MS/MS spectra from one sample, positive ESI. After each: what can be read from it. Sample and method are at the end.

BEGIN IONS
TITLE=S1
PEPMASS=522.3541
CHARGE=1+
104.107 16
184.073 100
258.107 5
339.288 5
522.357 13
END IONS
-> The ion is C26H53NO7P+. Class: Glycerophospholipids. Retention time: 477 s.
Fragment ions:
  m/z 104.107 C5H14NO+
  m/z 184.073 C5H15NO4P+
  m/z 258.107 C8H21NO6P+
  m/z 339.288 C21H39O3+ (C5H14NO4P lost)
  m/z 522.357 C26H53NO7P+ (precursor)

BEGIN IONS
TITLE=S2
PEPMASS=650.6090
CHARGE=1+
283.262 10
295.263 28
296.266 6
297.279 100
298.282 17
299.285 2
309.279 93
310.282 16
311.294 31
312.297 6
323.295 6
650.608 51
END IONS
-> The ion is C41H80NO4+. This ion alone may not settle the call. Retention time: 712 s.
Fragment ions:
  m/z 283.262 C18H35O2+
  m/z 295.263 C19H35O2+
  m/z 297.279 C19H37O2+
  m/z 309.279 C20H37O2+
  m/z 323.295 C21H39O2+
  m/z 650.608 C41H80NO4+ (precursor)

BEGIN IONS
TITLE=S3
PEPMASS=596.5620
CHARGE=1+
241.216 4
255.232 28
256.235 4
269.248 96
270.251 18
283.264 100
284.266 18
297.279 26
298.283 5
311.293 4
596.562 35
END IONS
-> The ion is C37H74NO4+. Retention time: 680 s.
Fragment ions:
  m/z 255.232 C16H31O2+
  m/z 269.248 C17H33O2+
  m/z 283.264 C18H35O2+
  m/z 297.279 C19H37O2+
  m/z 596.562 C37H74NO4+ (precursor)

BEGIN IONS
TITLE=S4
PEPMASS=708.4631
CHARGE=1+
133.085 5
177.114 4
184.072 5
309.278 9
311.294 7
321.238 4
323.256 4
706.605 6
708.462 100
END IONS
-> Precursor ion composition C39H67NO8P+; no structure assigned. Retention time: 646 s.
Fragment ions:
  m/z 184.072 C5H15NO4P+
  m/z 309.278 C20H37O2+
  m/z 323.256 C20H35O3+
  m/z 708.462 C39H67NO8P+ (precursor)

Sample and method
Source given for the study: Homo sapiens
Instrument: maXis
Preparation in this study: Dust extracts analysed by reversed-phase LC on a Bruker maXis QTOF, positive mode data-dependent MS/MS, m/z 50-2000, 16 min gradient.
Health: asthma
Material: child mattress dust
Data set: Mattress Dust
Tags: asthma
